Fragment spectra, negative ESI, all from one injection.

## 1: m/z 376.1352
116.0350;44% "C4H6NO3-"
118.0509;5% "C4H8NO3-"
127.0518;8% "C5H7N2O2-"
128.0351;100% "C5H6NO3-"
146.0455;18% "C5H8NO4-"
148.0440;6%
167.0463;11% "C7H7N2O3-"
167.0825;6% "C8H11N2O2-"
185.0564;47% "C7H9N2O4- (loss of C7H13NO5)"
197.0565;33% "C8H9N2O4- (loss of C6H13NO5)"
224.0679;8% "C9H10N3O4- (loss of C5H12O5)"
257.0775;5% "C10H13N2O6- (loss of C4H9NO3)"
275.0883;13% "C10H15N2O7- (loss of C4H7NO2)"
284.0880;10% "C11H14N3O6- (loss of C3H8O3)"
284.1254;12% "C12H18N3O5- (loss of C2H4O4)"
314.1353;6% "C13H20N3O6- (loss of CH2O3)"
332.1126;8%
376.1342;6% "C14H22N3O9- precursor"
Result: C14H22N3O9-; most likely C14H23N3O9 as [M-H]-. No structure assigned. Likely class: Polypeptides. Observed at 63 s. Energy setting: 30.

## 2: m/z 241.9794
61.9883;4%
80.9651;19% "HO3S- (loss of C5H7NO3S)"
84.0454;5% "C4H6NO- (loss of CH2O5S2)"
110.0246;7% "C5H4NO2- (loss of H4O4S2)"
112.9370;19% "HO3S2- (loss of C5H7NO3)"
116.0173;55% "C4H6NOS- (loss of CH2O5S)"
155.9790;6% "C2H6NO3S2- (loss of C3H2O3)"
160.0071;4% "C5H6NO3S- (loss of H2O3S)"
162.0226;100% "C5H8NO3S- (loss of SO3)"
178.0177;51% "C5H8NO4S- (loss of O2S)"
241.9794;52% "C5H8NO6S2- precursor"
Result: C5H8NO6S2-; most likely C5H9NO6S2 as [M-H]-. No structure assigned. Likely class: Carboxylic acids and derivatives. Observed at 59 s. Energy setting: 30.
Candidates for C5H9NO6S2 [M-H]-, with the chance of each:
- CC(=O)NC(CSS(=O)(=O)O)C(=O)O (in silico) 0.22
- other 0.78

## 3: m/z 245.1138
71.0138;7% "C3H3O2- (loss of C7H14N2O3)"
88.0402;15% "C3H6NO2- (loss of C7H11NO3)"
115.0034;42% "C4H3O4- (loss of C6H14N2O)"
116.0715;5% "C5H10NO2- (loss of C5H7NO3)"
128.0352;4% "C5H6NO3- (loss of C5H11NO2)"
129.0668;11% "C5H9N2O2- (loss of C5H8O3)"
129.1031;78% "C6H13N2O- (loss of C4H4O4)"
130.0508;5% "C5H8NO3- (loss of C5H9NO2)"
130.0871;37% "C6H12NO2- (loss of C4H5NO3)"
157.1343;6% "C8H17N2O- (loss of C2O4)"
163.0061;4%
183.1144;9% "C9H15N2O2- (loss of CH2O3)"
201.0864;4%
201.1241;76% "C9H17N2O3- (loss of CO2)"
203.1035;7% "C8H15N2O4- (loss of C2H2O)"
209.0930;4% "C10H13N2O3- (loss of 2 H2O)"
227.1033;14% "C10H15N2O4- (loss of H2O)"
245.1135;100% "C10H17N2O5- precursor"
Result: The ion is C10H17N2O5-. Likely class: Carboxylic acids and derivatives. Observed at 60 s. Energy setting: 30.

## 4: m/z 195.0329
59.0137;5% "C2H3O2- (loss of C4H8O3S)"
75.0085;13% "C2H3O3- (loss of C4H8O2S)"
80.9650;96% "HO3S- (loss of C6H10O2)"
89.0241;5% "C3H5O3- (loss of C3H6O2S)"
96.9598;5% "HO4S- (loss of C6H10O)"
129.0191;12% "C5H5O4- (loss of CH6OS)"
195.0322;100% "C6H11O5S- precursor"
Result: C6H11O5S-; most likely C6H12O5S as [M-H]-. No structure assigned. Observed at 64 s. Energy setting: 30.

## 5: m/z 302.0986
96.0091;5% "C4H2NO2-"
115.0511;50% "C4H7N2O2- (loss of C7H9NO5)"
124.0401;15% "C6H6NO2- (loss of C5H10N2O5)"
168.0299;100% "C7H6NO4- (loss of C4H10N2O3)"
266.0891;8%
267.0728;34%
Result: C11H16N3O7-; most likely C11H17N3O7 as [M-H]-. No structure assigned. Observed at 62 s. Energy setting: 30.
Candidates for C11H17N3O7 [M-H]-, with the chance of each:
- CC(=O)NCC(=O)NC(CC(=O)O)C(=O)NC(C)C(=O)O (in silico) 0.18
- other 0.82

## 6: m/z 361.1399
180.0662;100% "C9H10NO3- (loss of C9H11NO3)"
Result: The ion is C18H21N2O6-. Likely class: Carboxylic acids and derivatives. Observed at 59 s. Energy setting: 30.

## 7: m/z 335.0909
102.0561;10% "C4H8NO2-"
128.0351;83% "C5H6NO3-"
142.0501;16% "C6H8NO3- (loss of C6H11NO4S)"
146.0456;47% "C5H8NO4- (loss of C7H11NO3S)"
188.0383;8% "C7H10NO3S- (loss of C5H9NO4)"
193.0613;18% "C9H9N2O3- (loss of C3H10O4S)"
200.0798;53% "C8H12N2O4-•"
206.0490;79% "C7H12NO4S- (loss of C5H7NO3)"
227.1046;15%
244.0695;41% "C9H12N2O6-•"
257.0595;100% "C10H13N2O4S- (loss of C2H6O3)"
267.0731;14%
267.0946;11%
271.0926;58% "C11H15N2O6- (loss of CH4OS)"
276.0790;10%
291.0997;13%
320.0670;21% "C11H16N2O7S-•"
335.0925;47% "C12H19N2O7S- precursor"
Result: C12H19N2O7S-; most likely C12H20N2O7S as [M-H]-. No structure assigned. Observed at 64 s. Energy setting: 30.
Candidates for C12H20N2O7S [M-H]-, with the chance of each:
- CC(=O)NC(CCS(C)=O)C(=O)NC(CCC(=O)O)C(=O)O (in silico) 0.18
- other 0.82

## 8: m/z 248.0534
163.0396;4% "C9H7O3- (loss of CH4NNaO2)"
180.0662;100% "C9H10NO3- (loss of CHNaO2)"
202.0481;17% "C9H9NNaO3- (loss of CH2O2)"
Result: The ion is C10H11NNaO5-. Likely class: Carboxylic acids and derivatives. This ion alone may not settle the call. Observed at 60 s. Energy setting: 30.

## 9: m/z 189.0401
99.0085;8% "C4H3O3- (loss of C3H6O3)"
113.9960;7%
129.0191;100% "C5H5O4- (loss of C2H4O2)"
144.9588;10%
160.8923;4%
174.0168;27% "C6H6O6-•"
189.0397;38% "C7H9O6- precursor"
Result: The ion is C7H9O6-. Observed at 61 s. Energy setting: 30.

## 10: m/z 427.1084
59.0137;80% "C2H3O2-"
71.0139;21% "C3H3O2-"
73.0294;57% "C3H5O2-"
83.0139;23% "C4H3O2-"
87.0086;27% "C3H3O3-"
89.0243;38% "C3H5O3-"
101.0243;100% "C4H5O3-"
113.0243;42% "C5H5O3-"
119.0351;23% "C4H7O4-"
143.0346;21% "C6H7O4-"
160.0611;42%
161.0452;56% "C6H9O5-"
167.0210;24%
179.0562;27% "C6H11O6-"
221.0662;18% "C8H13O7-"
263.0773;32% "C10H15O8- (loss of C5H8O6)"
341.1082;51% "C12H21O11- (loss of C3H2O3)"
348.0854;23%
Result: Tentative composition C15H23O14-. Likely class: Organooxygen compounds. Observed at 58 s. Energy setting: 30.

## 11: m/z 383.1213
180.0661;100% "C9H10NO3-"
202.0482;34% "C9H9NNaO3- (loss of C9H11NO3)"
383.1214;12% "C18H20N2NaO6- precursor"
Result: The ion is C18H20N2NaO6-. This ion alone may not settle the call. Observed at 59 s. Energy setting: 30.

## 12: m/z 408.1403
180.0662;100% "C9H10NO3-"
Result: Tentative composition C18H22N3O8-. Observed at 63 s. Energy setting: 30.

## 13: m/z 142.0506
58.0297;5% "C2H4NO- (loss of C4H4O2)"
98.0610;16% "C5H8NO- (loss of CO2)"
100.0401;100% "C4H6NO2- (loss of C2H2O)"
142.0506;37% "C6H8NO3- precursor"
Result: The ion is C6H8NO3-. Likely class: Carboxylic acids and derivatives. Observed at 64 s. Energy setting: 30.

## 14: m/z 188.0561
58.0299;6% "C2H4NO- (loss of C5H6O4)"
59.0137;40% "C2H3O2- acetate or sugar cross-ring ion"
100.0766;17% "C5H10NO- (loss of C2O4)"
102.0558;54% "C4H8NO2- (loss of C3H2O3)"
126.0556;8% "C6H8NO2- (loss of CH2O3)"
128.0351;100% "C5H6NO3- (*CC(NC(C)=O)C(=O)O)"
144.0664;49% "C6H10NO3- (loss of CO2)"
144.9589;13%
146.0457;10% "C5H8NO4- (loss of C2H2O)"
170.0455;34% "C7H8NO4- (loss of H2O)"
188.0562;56% "C7H10NO5- precursor"
Result: [M-H]-, C7H11NO5, C(=O)(O)CCC(NC(C)=O)C(=O)O, N-acetyl-dl-glutamic acid [level 2]. Class: Organic acids and derivatives / Carboxylic acids and derivatives. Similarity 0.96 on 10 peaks. Observed at 59 s. Energy setting: 30.

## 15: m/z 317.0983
89.0242;100% "C3H5O3-"
128.0351;8% "C5H6NO3- (loss of C7H11NO5)"
146.0458;7% "C5H8NO4- (loss of C7H9NO4)"
282.0833;4%
Result: Tentative composition C12H17N2O8-. Observed at 63 s. Energy setting: 30.

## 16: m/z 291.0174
94.9807;4% "CH3O3S- (loss of C9H8O5)"
120.9599;8% "C2HO4S- (loss of C8H10O4)"
128.0351;14%
138.9704;6% "C2H3O5S- (loss of C8H8O3)"
200.0560;9%
213.9938;4%
229.0169;100% "C9H9O5S- (loss of CH2O3)"
291.0175;5% "C10H11O8S- precursor"
Result: C10H11O8S-; most likely C10H12O8S as [M-H]-. No structure assigned. Observed at 57 s. Energy setting: 30.
Candidates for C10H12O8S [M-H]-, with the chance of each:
- COc1cc(C(O)C(C(=O)O)S(=O)(=O)O)ccc1O (in silico) 0.20
- other 0.80

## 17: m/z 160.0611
72.0453;30% "C3H6NO- (loss of C3H4O3)"
74.0246;100% "C2H4NO2- glycinate"
88.0402;5%
98.0246;26% "C4H4NO2- (loss of C2H6O2)"
98.0610;5%
116.0350;98% "C4H6NO3- (loss of C2H4O)"
130.0507;4%
160.0612;36% "C6H10NO4- precursor"
Result: Level 2: C6H11NO4 | [M-H]- | CC(=O)NC(C(=O)O)C(C)O. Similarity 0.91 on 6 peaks. Observed at 58 s. Energy setting: 30.

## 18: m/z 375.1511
104.0352;8% "C3H6NO3-"
131.0462;4% "C4H7N2O3-"
162.0421;4%
167.0827;5% "C8H11N2O2-"
253.0825;7% "C11H13N2O5- (loss of C3H10N2O3)"
266.1135;21% "C12H16N3O4- (loss of C2H7NO4)"
278.1143;40% "C13H16N3O4- (loss of CH7NO4)"
295.1431;6%
296.1245;9% "C13H18N3O5- (loss of CH5NO3)"
301.1154;4% "C11H17N4O6- (loss of C3H6O2)"
310.1035;41% "C13H16N3O6- (loss of CH7NO2)"
340.0616;5%
340.1140;100% "C14H18N3O7- (loss of H2O + NH3)"
357.1384;22%
Result: C14H23N4O8-; most likely C14H24N4O8 as [M-H]-. No structure assigned. Likely class: Polypeptides. Observed at 61 s. Energy setting: 30.
Candidates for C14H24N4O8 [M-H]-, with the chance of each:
- CC(C)C(NC(=O)CNC(=O)C(N)CC(=O)O)C(=O)NC(CO)C(=O)O (in silico) 0.05
- CC(C)C(NC(=O)C(N)CC(=O)O)C(=O)NCC(=O)NC(CO)C(=O)O (in silico) 0.05
- other 0.90

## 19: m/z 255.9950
98.0247;4% "C4H4NO2- (loss of C2H6O4S2)"
155.9791;100% "C2H6NO3S2- (loss of C4H4O3)"
167.0458;5%
176.0382;12% "C6H10NO3S- (loss of SO3)"
255.9945;14% "C6H10NO6S2- precursor"
Result: C6H10NO6S2-; most likely C6H11NO6S2 as [M-H]-. No structure assigned. Likely class: Fatty Acyls. Observed at 62 s. Energy setting: 30.
Candidates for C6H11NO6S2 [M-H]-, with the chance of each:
- O=C(O)CCC(=O)NCCSS(=O)(=O)O (in silico) 0.23
- other 0.77

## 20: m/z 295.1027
59.0137;31% "C2H3O2-"
71.0137;18% "C3H3O2-"
89.0242;57% "C3H5O3-"
101.0242;31% "C4H5O3- (loss of C7H14O6)"
113.0242;17% "C5H5O3- (loss of C6H14O6)"
119.0347;40% "C4H7O4- (loss of C7H12O5)"
131.0347;3% "C5H7O4- (loss of C6H12O5)"
149.0451;3% "C5H9O5- (loss of C6H10O4)"
161.0454;3% "C6H9O5- (loss of C5H10O4)"
179.0558;4% "C6H11O6- (loss of C5H8O3)"
295.1025;100% "C11H19O9- precursor"
Result: The ion is C11H19O9-. Observed at 60 s. Energy setting: 30.

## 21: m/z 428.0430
128.0350;5% "C5H6NO3-"
143.0460;9% "C5H7N2O3-"
150.0419;6% "C5H12NS2-"
160.0070;6% "C5H6NO3S-"
239.0670;8%
296.0881;22%
314.0984;20% "C12H16N3O7- (loss of H2O3S2)"
330.0757;7% "C12H16N3O6S- (loss of H2O4S)"
346.0700;5% "C12H16N3O7S- (loss of H2O3S)"
348.0859;100% "C12H18N3O7S- (loss of SO3)"
428.0400;5% "C12H18N3O10S2- precursor"
Result: C12H18N3O10S2-; most likely C12H19N3O10S2 as [M-H]-. No structure assigned. Likely class: Carboxylic acids and derivatives. Observed at 60 s. Energy setting: 30.
Candidates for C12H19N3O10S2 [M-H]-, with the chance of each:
- CC(=O)NC(CCC(=O)NC(CSS(=O)(=O)O)C(=O)NCC(=O)O)C(=O)O (in silico) 0.22
- other 0.78

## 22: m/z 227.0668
94.0296;26% "C5H4NO- (loss of C4H7NO4)"
96.9600;7%
136.0401;8% "C7H6NO2- (loss of C2H5NO3)"
184.0610;100% "C8H10NO4- (loss of HNCO)"
227.0668;20% "C9H11N2O5- precursor"
Result: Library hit: deoxyuridine; C9H12N2O5; [M-H]-; O=c1nc(O)ccn1C1CC(O)C(CO)O1. Compound class: Nucleosides, nucleotides, and analogues > Pyrimidine nucleosides. Observed at 63 s. Energy setting: 30.

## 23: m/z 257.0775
82.0298;6% "C4H4NO- (loss of C6H9NO5)"
109.0770;5% "C6H9N2- (loss of C4H4O6)"
127.0513;10% "C5H7N2O2- (loss of C5H6O4)"
128.0351;100% "C5H6NO3- (loss of C5H7NO3)"
152.0226;5%
167.0458;22% "C7H7N2O3- (loss of C3H6O3)"
169.0981;16% "C8H13N2O2- (loss of C2O4)"
195.0773;11% "C9H11N2O3- (loss of CH2O3)"
213.0877;23% "C9H13N2O4- (loss of CO2)"
239.0666;64% "C10H11N2O5- (loss of H2O)"
257.0775;41% "C10H13N2O6- precursor"
Result: The ion is C10H13N2O6-. Likely class: Carboxylic acids and derivatives. Observed at 60 s. Energy setting: 30.

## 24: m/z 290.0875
120.9599;8%
128.0350;100% "C5H6NO3- (loss of C6H10O5)"
138.9703;6%
170.0456;10% "C7H8NO4- (loss of C4H8O4)"
200.0560;79% "C8H10NO5- (loss of C3H6O3)"
212.0558;4% "C9H10NO5- (loss of C2H6O3)"
229.0171;99%
230.0658;5% "C9H12NO6- (loss of C2H4O2)"
290.0870;6% "C11H16NO8- precursor"
Result: C11H16NO8-; most likely C11H17NO8 as [M-H]-. No structure assigned. Likely class: Carboxylic acids and derivatives. Observed at 57 s. Energy setting: 30.
Candidates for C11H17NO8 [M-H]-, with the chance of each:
- O=C(O)C1CCC(=O)N1CC1(O)OCC(O)C(O)C1O 0.10
- N-Fructosyl pyroglutamate, O=C(O)C1CCC(=O)N1CC1(O)OC(CO)C(O)C1O 0.07
- O=C(CN1C(=O)CCC1C(=O)O)C(O)C(O)C(O)CO 0.05
- other 0.78

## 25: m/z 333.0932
89.0242;100% "C3H5O3-"
200.0560;7% "C8H10NO5- (loss of C4H7NO4)"
243.0618;18% "C9H11N2O6- (loss of C3H6O3)"
Result: Tentative composition C12H17N2O9-. Observed at 57 s. Energy setting: 30.

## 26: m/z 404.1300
74.0246;7% "C2H4NO2-"
116.0351;30% "C4H6NO3-"
160.0612;100% "C6H10NO4-"
Result: Tentative composition C15H22N3O10-. This ion alone may not settle the call. Observed at 58 s. Energy setting: 30.

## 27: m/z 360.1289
59.0136;8% "C2H3O2-"
71.0138;4% "C3H3O2-"
89.0242;17% "C3H5O3-"
119.0346;5% "C4H7O4-"
180.0662;100% "C9H10NO3- (loss of C6H12O6)"
360.1282;5% "C15H22NO9- precursor"
Result: Formula only (level 4): ion C15H22NO9-; adduct uncertain. Observed at 60 s. Energy setting: 30.

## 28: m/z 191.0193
57.0345;5% "C3H5O- (loss of C3H2O6)"
80.9654;6%
85.0294;23% "C4H5O2- (loss of C2H2O5)"
87.0086;36% "C3H3O3- (loss of C3H4O4)"
102.9486;13%
111.0086;100% "C5H3O3- (loss of CH4O4)"
129.0191;11% "C5H5O4- (loss of CH2O3)"
146.9388;4%
191.0196;25% "C6H7O7- precursor"
Result: Putatively Citric acid (C6H8O7, [M-H]-): O=C(O)CC(O)(CC(=O)O)C(=O)O. Compound class: Carboxylic acids and derivatives. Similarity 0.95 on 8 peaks. Observed at 58 s. Energy setting: 30.

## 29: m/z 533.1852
150.0418;8% "C5H4N5O-"
266.0886;100%
Result: The ion is C20H25N10O8-. Likely class: Purine nucleosides. Observed at 64 s. Energy setting: 30.

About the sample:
Sample origin: Mus musculus
Acquired on: Thermo Orbitrap Exploris 120
Study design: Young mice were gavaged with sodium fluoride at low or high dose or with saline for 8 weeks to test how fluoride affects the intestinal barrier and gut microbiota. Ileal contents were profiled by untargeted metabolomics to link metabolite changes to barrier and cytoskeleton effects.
Material: ileal contents
Extract: 80% methanol-water
Time: 8 weeks
Strain: C57BL/6J
Treatment: sodium fluoride (gavage)
Dose: 24 mg/kg
Data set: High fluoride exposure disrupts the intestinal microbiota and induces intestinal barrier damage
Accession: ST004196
